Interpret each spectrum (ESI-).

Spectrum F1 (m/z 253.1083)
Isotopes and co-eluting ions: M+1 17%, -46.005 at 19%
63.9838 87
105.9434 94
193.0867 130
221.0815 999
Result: The ion is C13H17O5-. Eluted at 544 s. CE 35.
Fragment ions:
- 193.0867: C11H13O3- loss of C2H4O2
- 221.0815: C12H13O4- loss of CH4O

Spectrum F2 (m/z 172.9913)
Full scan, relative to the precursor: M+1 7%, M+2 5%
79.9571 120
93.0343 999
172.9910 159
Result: Best structure, with high confidence: Phenylsulfate, O=S(=O)(O)Oc1ccccc1 (C6H6O4S, [M-H]-). Likely class: Organic sulfuric acids and derivatives. Eluted at 509 s. CE 35.
Possible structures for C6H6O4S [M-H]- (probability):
- Phenylsulfate, O=S(=O)(O)Oc1ccccc1 (94%)
- none of these (6%)
Fragment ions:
- 93.0343: C6H5O- from *Oc1ccccc1
- 172.9910: C6H5O4S- (precursor)

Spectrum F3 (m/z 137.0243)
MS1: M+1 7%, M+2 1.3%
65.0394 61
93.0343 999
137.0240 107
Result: Ion C7H5O3-, likely [M-H]- of C7H6O3; structure open. Eluted at 506 s. CE 35.
Possible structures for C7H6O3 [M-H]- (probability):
- Salicylic acid, O=C(O)c1ccccc1O (39%)
- 4-Hydroxybenzoic acid, O=C(O)c1ccc(O)cc1 (13%)
- 5-oxocyclohexa-1,3-diene-1-carboxylic acid, O=C1C=CC=C(C(=O)O)C1 (4%)
- none of these (44%)
Fragment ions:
- 65.0394: C5H5- loss of C2O3
- 93.0343: C6H5O- loss of CO2
- 137.0240: C7H5O3- (precursor)

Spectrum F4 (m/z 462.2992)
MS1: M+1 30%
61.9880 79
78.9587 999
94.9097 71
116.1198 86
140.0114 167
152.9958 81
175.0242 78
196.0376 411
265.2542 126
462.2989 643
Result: Ion C23H45NO6P-, likely [M-H]- of C23H46NO6P; structure open. Likely class: Glycerophospholipids. Eluted at 537 s. CE 35.
Fragment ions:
- 78.9587: O3P-
- 140.0114: C2H7NO4P-
- 152.9958: C3H6O5P-
- 196.0376: C5H11NO5P-
- 462.2989: C23H45NO6P- (precursor)

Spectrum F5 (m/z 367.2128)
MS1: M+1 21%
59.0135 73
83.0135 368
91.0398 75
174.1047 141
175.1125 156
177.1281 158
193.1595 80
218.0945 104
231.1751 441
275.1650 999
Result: Ion C20H31O6-, likely [M-H]- of C20H32O6; structure open. Likely class: Prenol lipids. Eluted at 567 s. CE 35.
Fragment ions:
- 59.0135: C2H3O2-
- 83.0135: C4H3O2-
- 91.0398: C3H7O3-
- 174.1047: C12H14O-•
- 175.1125: C12H15O- loss of C8H16O5
- 177.1281: C12H17O- loss of C8H14O5
- 193.1595: C13H21O- loss of C7H10O5
- 218.0945: C13H14O3-•
- 231.1751: C16H23O- loss of C4H8O5
- 275.1650: C17H23O3- loss of C3H8O3

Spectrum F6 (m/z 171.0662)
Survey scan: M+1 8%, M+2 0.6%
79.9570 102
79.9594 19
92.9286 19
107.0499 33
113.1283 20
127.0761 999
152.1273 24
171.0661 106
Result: Ion C8H11O4-, likely [M-H]- of C8H12O4; structure open. Eluted at 479 s. CE 35.
Possible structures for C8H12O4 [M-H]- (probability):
- 1,4-Cyclohexanedicarboxylic acid, O=C(O)C1CCC(C(=O)O)CC1 (23%)
- 1,2-Cyclohexanedicarboxylic acid, O=C(O)C1CCCCC1C(=O)O (7%)
- 1,3-Cyclohexanedicarboxylic acid, O=C(O)C1CCCC(C(=O)O)C1 (6%)
- cyclohexane-1,1-dicarboxylic acid, O=C(O)C1(C(=O)O)CCCCC1 (3%)
- none of these (61%)
Fragment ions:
- 127.0761: C7H11O2- loss of CO2
- 171.0661: C8H11O4- (precursor)

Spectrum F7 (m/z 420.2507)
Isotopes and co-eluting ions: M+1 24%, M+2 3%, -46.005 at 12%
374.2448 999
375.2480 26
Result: The ion is C22H34N3O5-. Eluted at 568 s. CE 35.
Fragment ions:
- 374.2448: C21H32N3O3- loss of CH2O2

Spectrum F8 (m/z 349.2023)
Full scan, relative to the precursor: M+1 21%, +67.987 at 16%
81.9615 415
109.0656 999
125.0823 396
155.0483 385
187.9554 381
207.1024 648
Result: The ion is C20H29O5-. Eluted at 558 s. CE 35.
Fragment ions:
- 109.0656: C7H9O-
- 207.1024: C12H15O3- loss of C8H14O2

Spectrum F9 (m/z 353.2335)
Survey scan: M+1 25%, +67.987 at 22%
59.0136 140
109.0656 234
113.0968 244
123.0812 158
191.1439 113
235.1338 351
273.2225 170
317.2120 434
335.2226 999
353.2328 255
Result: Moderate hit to alprostadil, CCCCCC(O)C=CC1C(O)CC(=O)C1CCCCCCC(=O)O; C20H34O5 as [M-H]-. The formula is firmer than the structure. Alternative with the same formula: Prostaglandin H1 (CCCCCC(O)C=CC1C2CC(OO2)C1CCCCCCC(=O)O). (Lipids and lipid-like molecules / Fatty Acyls). Eluted at 564 s. CE 35.
Fragment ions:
- 59.0136: C2H3O2-
- 109.0656: C7H9O-
- 113.0968: C7H13O-
- 123.0812: C8H11O-
- 191.1439: C13H19O- loss of C7H14O4
- 235.1338: C14H19O3- loss of C6H14O2
- 273.2225: C19H29O- loss of CH4O4
- 317.2120: C20H29O3- loss of 2 H2O
- 335.2226: C20H31O4- loss of H2O
- 353.2328: C20H33O5- (precursor)

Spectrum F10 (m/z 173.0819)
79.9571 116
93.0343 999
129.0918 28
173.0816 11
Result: The ion is C8H13O4-. Eluted at 493 s. CE 35.
Fragment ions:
- 93.0343: C6H5O- loss of C2H8O3
- 173.0816: C8H13O4- (precursor)

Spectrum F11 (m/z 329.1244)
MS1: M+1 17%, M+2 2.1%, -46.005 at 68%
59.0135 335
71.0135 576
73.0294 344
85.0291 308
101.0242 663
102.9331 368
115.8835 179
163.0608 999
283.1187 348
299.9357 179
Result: The ion is C15H21O8-. Eluted at 464 s. CE 35.
Fragment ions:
- 59.0135: C2H3O2-
- 71.0135: C3H3O2-
- 73.0294: C3H5O2-
- 85.0291: C4H5O2-
- 101.0242: C4H5O3-
- 163.0608: C6H11O5- loss of C9H10O3
- 283.1187: C14H19O6- loss of CH2O2

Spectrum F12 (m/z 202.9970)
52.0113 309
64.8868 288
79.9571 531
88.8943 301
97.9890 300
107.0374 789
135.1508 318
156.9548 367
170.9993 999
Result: Unassigned. Eluted at 496 s. CE 35.

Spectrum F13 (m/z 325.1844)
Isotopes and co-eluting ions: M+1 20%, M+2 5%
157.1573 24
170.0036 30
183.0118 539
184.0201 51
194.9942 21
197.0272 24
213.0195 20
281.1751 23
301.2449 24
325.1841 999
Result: Ion C18H29O3S-, likely [M-H]- of C18H30O3S; structure open. Eluted at 543 s. CE 35.
Possible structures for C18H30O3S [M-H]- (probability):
- 4-dodecan-2-ylbenzenesulfonic acid, CCCCCCCCCCC(C)c1ccc(S(=O)(=O)O)cc1 (24%)
- 4-dodecan-3-ylbenzenesulfonic acid, CCCCCCCCCC(CC)c1ccc(S(=O)(=O)O)cc1 (23%)
- Dodecylbenzenesulfonic acid, CCCCCCCCCCCCc1ccc(S(=O)(=O)O)cc1 (5%)
- none of these (48%)
Fragment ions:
- 183.0118: C8H7O3S- loss of C10H22
- 197.0272: C9H9O3S- loss of C9H20
- 325.1841: C18H29O3S- (precursor)

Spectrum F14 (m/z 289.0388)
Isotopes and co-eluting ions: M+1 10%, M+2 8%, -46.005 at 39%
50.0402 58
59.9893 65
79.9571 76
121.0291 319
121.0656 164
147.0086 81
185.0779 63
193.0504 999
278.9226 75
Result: The ion is best explained as C11H13O7S-. Eluted at 502 s. CE 35.
Fragment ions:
- 121.0291: C7H5O2- loss of C4H8O5S
- 121.0656: C8H9O- loss of C3H4O6S
- 193.0504: C10H9O4- loss of CH4O3S

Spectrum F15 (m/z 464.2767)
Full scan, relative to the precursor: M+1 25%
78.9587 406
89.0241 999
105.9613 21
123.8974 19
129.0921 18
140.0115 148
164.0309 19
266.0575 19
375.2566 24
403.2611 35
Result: Unknown. Eluted at 574 s. CE 35.

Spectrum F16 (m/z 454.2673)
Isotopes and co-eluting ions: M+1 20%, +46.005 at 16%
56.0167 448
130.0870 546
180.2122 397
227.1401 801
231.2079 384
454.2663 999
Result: Unassigned. Eluted at 475 s. CE 35.

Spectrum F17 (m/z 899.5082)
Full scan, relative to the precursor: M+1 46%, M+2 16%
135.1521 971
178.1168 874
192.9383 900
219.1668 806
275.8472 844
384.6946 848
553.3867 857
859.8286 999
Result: No annotation. Eluted at 503 s. CE 35.

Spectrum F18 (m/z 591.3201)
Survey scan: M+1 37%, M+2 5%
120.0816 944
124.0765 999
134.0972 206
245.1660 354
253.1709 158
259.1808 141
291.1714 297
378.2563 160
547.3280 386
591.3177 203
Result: Ion C33H43N4O6-, likely [M-H]- of C33H44N4O6; structure open. Likely class: Tetrapyrroles and derivatives. Eluted at 503 s. CE 35.
Possible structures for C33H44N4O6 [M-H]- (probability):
- Urobilinogen, CCC1=C(C)C(Cc2[nH]c(Cc3[nH]c(CC4NC(=O)C(C)=C4CC)c(C)c3CCC(=O)O)c(CCC(=O)O)c2C)NC1=O (30%)
- none of these (70%)
Fragment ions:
- 120.0816: C8H10N-
- 124.0765: C7H10NO-
- 134.0972: C9H12N-
- 245.1660: C15H21N2O-
- 253.1709: C17H21N2-
- 259.1808: C16H23N2O-
- 291.1714: C16H23N2O3-
- 378.2563: C26H34O2-•
- 547.3280: C32H43N4O4- loss of CO2
- 591.3177: C33H43N4O6- (precursor)

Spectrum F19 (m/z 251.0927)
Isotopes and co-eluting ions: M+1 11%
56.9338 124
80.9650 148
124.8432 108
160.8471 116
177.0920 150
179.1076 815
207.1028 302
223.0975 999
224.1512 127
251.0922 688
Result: Ion C13H15O5-, likely [M-H]- of C13H16O5; structure open. Eluted at 546 s. CE 35.
Fragment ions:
- 177.0920: C11H13O2- loss of C2H2O3
- 179.1076: C11H15O2- loss of C2O3
- 207.1028: C12H15O3- loss of CO2
- 223.0975: C12H15O4- loss of CO
- 251.0922: C13H15O5- (precursor)

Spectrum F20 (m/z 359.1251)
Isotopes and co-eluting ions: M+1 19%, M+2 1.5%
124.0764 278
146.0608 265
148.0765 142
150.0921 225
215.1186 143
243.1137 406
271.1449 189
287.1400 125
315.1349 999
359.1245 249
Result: Ion C18H19N2O6-, likely [M-H]- of C18H20N2O6; structure open. Eluted at 507 s. CE 35.
Possible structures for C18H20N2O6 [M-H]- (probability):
- CC1=C(CCC(=O)O)C(=Cc2[nH]c(C=O)c(C)c2CCC(=O)O)NC1=O (in silico) (12%)
- none of these (88%)
Fragment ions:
- 124.0764: C7H10NO-
- 146.0608: C9H8NO-
- 148.0765: C9H10NO-
- 150.0921: C9H12NO-
- 215.1186: C13H15N2O- loss of C5H4O5
- 243.1137: C14H15N2O2- loss of C4H4O4
- 271.1449: C16H19N2O2- loss of C2O4
- 287.1400: C16H19N2O3- loss of C2O3
- 315.1349: C17H19N2O4- loss of CO2
- 359.1245: C18H19N2O6- (precursor)

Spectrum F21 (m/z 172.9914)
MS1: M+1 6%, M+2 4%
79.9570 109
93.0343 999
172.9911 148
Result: Best structure, with high confidence: Phenylsulfate, O=S(=O)(O)Oc1ccccc1 (C6H6O4S, [M-H]-). Likely class: Organic sulfuric acids and derivatives. Eluted at 533 s. CE 35.
Possible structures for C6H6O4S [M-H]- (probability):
- Phenylsulfate, O=S(=O)(O)Oc1ccccc1 (94%)
- none of these (6%)
Fragment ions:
- 93.0343: C6H5O- from *Oc1ccccc1
- 172.9911: C6H5O4S- (precursor)

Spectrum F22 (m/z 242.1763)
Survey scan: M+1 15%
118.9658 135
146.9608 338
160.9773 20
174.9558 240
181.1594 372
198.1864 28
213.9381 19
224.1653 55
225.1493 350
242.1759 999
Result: Ion C13H24NO3-, likely [M-H]- of C13H25NO3; structure open. Eluted at 554 s. CE 35.
Possible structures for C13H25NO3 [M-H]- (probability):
- 13-amino-13-oxotridecanoic acid, NC(=O)CCCCCCCCCCCC(=O)O (in silico) (20%)
- none of these (80%)
Fragment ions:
- 181.1594: C12H21O- loss of CH3NO2
- 198.1864: C12H24NO- loss of CO2
- 224.1653: C13H22NO2- loss of H2O
- 225.1493: C13H21O3- loss of NH3
- 242.1759: C13H24NO3- (precursor)

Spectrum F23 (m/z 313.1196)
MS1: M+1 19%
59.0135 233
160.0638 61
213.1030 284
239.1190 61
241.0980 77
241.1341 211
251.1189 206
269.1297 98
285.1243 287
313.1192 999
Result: Ion C17H17N2O4-, likely [M-H]- of C17H18N2O4; structure open. Eluted at 552 s. CE 35.
Possible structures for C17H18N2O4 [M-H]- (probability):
- C=CC1=C(C)C(=O)NC1=Cc1[nH]c(C=O)c(CCC(=O)O)c1C (30%)
- C=CC1=C(C)C(=Cc2[nH]c(C=O)c(CCC(=O)O)c2C)NC1=O (22%)
- none of these (48%)
Fragment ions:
- 59.0135: C2H3O2-
- 160.0638: C9H8N2O-•
- 213.1030: C13H13N2O- loss of C4H4O3
- 239.1190: C15H15N2O- loss of C2H2O3
- 241.0980: C14H13N2O2- loss of C3H4O2
- 241.1341: C15H17N2O- loss of C2O3
- 251.1189: C16H15N2O- loss of CH2O3
- 269.1297: C16H17N2O2- loss of CO2
- 285.1243: C16H17N2O3- loss of CO
- 313.1192: C17H17N2O4- (precursor)

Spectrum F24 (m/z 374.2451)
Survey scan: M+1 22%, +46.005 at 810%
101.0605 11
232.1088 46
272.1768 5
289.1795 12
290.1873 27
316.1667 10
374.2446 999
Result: The ion is C21H32N3O3-. Likely class: Benzene and substituted derivatives. Eluted at 568 s. CE 35.
Fragment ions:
- 101.0605: C5H9O2-
- 232.1088: C12H14N3O2- loss of C9H18O
- 272.1768: C16H22N3O- loss of C5H10O2
- 289.1795: C18H25O3- loss of C3H7N3
- 290.1873: C16H24N3O2- loss of C5H8O
- 316.1667: C17H22N3O3- loss of C4H10
- 374.2446: C21H32N3O3- (precursor)

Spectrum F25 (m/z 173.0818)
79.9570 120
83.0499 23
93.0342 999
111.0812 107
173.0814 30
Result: The ion is C8H13O4-. Eluted at 469 s. CE 35.
Possible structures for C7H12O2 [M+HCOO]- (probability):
- 3-Hexenyl formate, CCC=CCCOC=O (14%)
- none of these (86%)
Fragment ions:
- 93.0342: C6H5O- loss of C2H8O3
- 111.0812: C7H11O- loss of CH2O3
- 173.0814: C8H13O4- (precursor)

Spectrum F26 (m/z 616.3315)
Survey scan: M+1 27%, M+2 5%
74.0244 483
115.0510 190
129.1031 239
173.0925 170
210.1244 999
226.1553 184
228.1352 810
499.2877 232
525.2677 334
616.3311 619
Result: The ion is C26H46N7O10-. Likely class: Carboxylic acids and derivatives. Eluted at 457 s. CE 35.
Fragment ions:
- 74.0244: C2H4NO2-
- 115.0510: C4H7N2O2-
- 129.1031: C6H13N2O-
- 173.0925: C7H13N2O3-
- 210.1244: C10H16N3O2-
- 226.1553: C11H20N3O2-
- 228.1352: C10H18N3O3-
- 499.2877: C22H39N6O7- loss of C4H7NO3
- 616.3311: C26H46N7O10- (precursor)

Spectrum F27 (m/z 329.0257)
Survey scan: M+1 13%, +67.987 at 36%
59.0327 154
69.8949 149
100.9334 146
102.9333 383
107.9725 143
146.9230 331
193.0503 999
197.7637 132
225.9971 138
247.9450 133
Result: Unassigned. Eluted at 505 s. CE 35.

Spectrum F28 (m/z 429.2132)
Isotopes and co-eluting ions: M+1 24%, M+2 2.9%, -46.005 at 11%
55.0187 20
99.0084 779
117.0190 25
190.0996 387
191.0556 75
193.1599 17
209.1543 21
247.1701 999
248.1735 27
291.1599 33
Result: Ion formula probably C21H33O9-. Eluted at 565 s. CE 35.
Fragment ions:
- 99.0084: C4H3O3-
- 190.0996: C12H14O2-•
- 191.0556: C7H11O6-
- 247.1701: C16H23O2- loss of C5H10O7

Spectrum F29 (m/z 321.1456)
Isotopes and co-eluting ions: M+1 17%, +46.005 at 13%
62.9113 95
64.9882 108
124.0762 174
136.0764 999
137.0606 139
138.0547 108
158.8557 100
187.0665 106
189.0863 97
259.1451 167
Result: Ion C16H21N2O5-, likely [M-H]- of C16H22N2O5; structure open. Eluted at 469 s. CE 35.
Fragment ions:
- 64.9882: HO4-
- 124.0762: C7H10NO- loss of C9H11NO4
- 136.0764: C8H10NO- loss of C8H11NO4
- 137.0606: C8H9O2- loss of C8H12N2O3
- 259.1451: C15H19N2O2- loss of CH2O3

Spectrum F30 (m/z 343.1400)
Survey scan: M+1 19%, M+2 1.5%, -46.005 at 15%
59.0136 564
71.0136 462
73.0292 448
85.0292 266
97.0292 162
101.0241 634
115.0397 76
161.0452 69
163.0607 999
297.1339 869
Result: Level 3: related to the [M+HCOO]- ion of 2-Phenylethyl D-rutinoside, CC1OC(OCC2OC(OCCc3ccccc3)C(O)C(O)C2O)C(O)C(O)C1O, with -C5H8O4 (-132.0423 Da). (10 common, 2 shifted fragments) So [M+HCOO]- of C15H22O6. The formula is firmer than the structure. Eluted at 493 s. CE 35.
Fragment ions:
- 59.0136: C2H3O2-
- 71.0136: C3H3O2-
- 73.0292: C3H5O2-
- 85.0292: C4H5O2-
- 101.0241: C4H5O3-
- 115.0397: C5H7O3-
- 161.0452: C6H9O5- loss of C10H14O3
- 163.0607: C6H11O5- loss of C10H12O3
- 297.1339: C15H21O6- loss of CH2O2

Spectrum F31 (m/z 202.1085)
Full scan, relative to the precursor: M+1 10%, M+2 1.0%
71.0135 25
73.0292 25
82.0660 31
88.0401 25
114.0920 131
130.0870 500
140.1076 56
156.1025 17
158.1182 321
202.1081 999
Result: The ion is C9H16NO4-. Likely class: Carboxylic acids and derivatives. Eluted at 467 s. CE 35.
Fragment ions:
- 71.0135: C3H3O2- loss of C6H13NO2
- 73.0292: C3H5O2- loss of C6H11NO2
- 82.0660: C5H8N- loss of C4H8O4
- 88.0401: C3H6NO2- loss of C6H10O2
- 114.0920: C6H12NO- loss of C3H4O3
- 130.0870: C6H12NO2- loss of C3H4O2
- 140.1076: C8H14NO- loss of CH2O3
- 158.1182: C8H16NO2- loss of CO2
- 202.1081: C9H16NO4- (precursor)

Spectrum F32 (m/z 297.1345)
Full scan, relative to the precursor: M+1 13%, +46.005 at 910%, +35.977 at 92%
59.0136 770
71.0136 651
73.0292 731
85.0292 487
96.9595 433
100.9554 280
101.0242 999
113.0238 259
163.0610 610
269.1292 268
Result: The ion is C15H21O6-. Eluted at 490 s. CE 35.
Fragment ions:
- 59.0136: C2H3O2-
- 71.0136: C3H3O2-
- 73.0292: C3H5O2-
- 85.0292: C4H5O2-
- 101.0242: C4H5O3- loss of C11H16O3
- 113.0238: C5H5O3- loss of C10H16O3
- 163.0610: C6H11O5- loss of C9H10O

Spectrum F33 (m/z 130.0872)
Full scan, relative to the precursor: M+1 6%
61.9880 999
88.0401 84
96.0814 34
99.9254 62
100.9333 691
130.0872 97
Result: No confident match or formula. Eluted at 567 s. CE 35.

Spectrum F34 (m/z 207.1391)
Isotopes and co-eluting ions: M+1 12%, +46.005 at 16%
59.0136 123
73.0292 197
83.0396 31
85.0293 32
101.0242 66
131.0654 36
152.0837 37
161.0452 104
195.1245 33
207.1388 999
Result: Ion C13H19O2-, likely [M-H]- of C13H20O2; structure open. Eluted at 572 s. CE 35.
Fragment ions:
- 59.0136: C2H3O2- loss of C11H16
- 73.0292: C3H5O2- loss of C10H14
- 85.0293: C4H5O2- loss of C9H14
- 152.0837: C9H12O2-•
- 207.1388: C13H19O2- (precursor)

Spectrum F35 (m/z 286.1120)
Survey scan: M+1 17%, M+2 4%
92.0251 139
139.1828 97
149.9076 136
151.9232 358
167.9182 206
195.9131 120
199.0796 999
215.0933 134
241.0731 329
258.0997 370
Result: Unknown. Eluted at 510 s. CE 35.

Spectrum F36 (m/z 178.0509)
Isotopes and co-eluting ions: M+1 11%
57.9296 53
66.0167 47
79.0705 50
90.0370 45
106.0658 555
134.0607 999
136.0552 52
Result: Ion C9H8NO3-, likely [M-H]- of C9H9NO3; structure open. Eluted at 523 s. CE 35.
Fragment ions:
- 106.0658: C7H8N- loss of C2O3
- 134.0607: C8H8NO- loss of CO2

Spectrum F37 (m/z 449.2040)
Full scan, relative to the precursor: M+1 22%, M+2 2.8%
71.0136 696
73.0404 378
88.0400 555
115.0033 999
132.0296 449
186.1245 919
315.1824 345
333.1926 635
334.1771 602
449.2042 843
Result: Ion C21H29N4O7-, likely [M-H]- of C21H30N4O7; structure open. Likely class: Polypeptides. Eluted at 471 s. CE 35.
Fragment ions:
- 71.0136: C3H3O2-
- 73.0404: C2H5N2O-
- 88.0400: C3H6NO2-
- 115.0033: C4H3O4-
- 132.0296: C4H6NO4-
- 186.1245: C8H16N3O2-
- 315.1824: C17H23N4O2- loss of C4H6O5
- 333.1926: C17H25N4O3- loss of C4H4O4
- 334.1771: C17H24N3O4- loss of C4H5NO3
- 449.2042: C21H29N4O7- (precursor)

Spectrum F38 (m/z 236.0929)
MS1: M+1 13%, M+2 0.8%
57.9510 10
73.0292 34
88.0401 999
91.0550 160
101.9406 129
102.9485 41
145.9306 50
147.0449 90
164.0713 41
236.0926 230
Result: Putatively N-lactoyl-phenylalanine (C12H15NO4, [M-H]-): CC(O)C(=O)NC(Cc1ccccc1)C(=O)O A positional isomer or stereoisomer could give the same spectrum. (Carboxylic acids and derivatives). Eluted at 477 s. CE 35.
Fragment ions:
- 73.0292: C3H5O2- loss of C9H9NO2
- 88.0401: C3H6NO2- loss of C9H8O2
- 91.0550: C7H7- from *Cc1ccccc1
- 147.0449: C9H7O2- from *C(Cc1ccccc1)C(=O)O
- 164.0713: C9H10NO2- from *NC(Cc1ccccc1)C(=O)O
- 236.0926: C12H14NO4- (precursor)

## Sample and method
Source: Homo sapiens
Mass spectrometer: Thermo Fusion Tribrid Orbitrap
Preparation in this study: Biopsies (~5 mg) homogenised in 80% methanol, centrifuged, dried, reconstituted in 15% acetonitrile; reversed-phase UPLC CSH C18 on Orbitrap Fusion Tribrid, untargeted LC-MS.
Clinical group: non-IBD control
Material: colon biopsy
Treatment: none (non-IBD control)
Sample: sample source: Biopsy; chromatography: Reversed phase; ACQUITY UPLC CSH C18 (100 x 1 mm, 1.7 um)
Study: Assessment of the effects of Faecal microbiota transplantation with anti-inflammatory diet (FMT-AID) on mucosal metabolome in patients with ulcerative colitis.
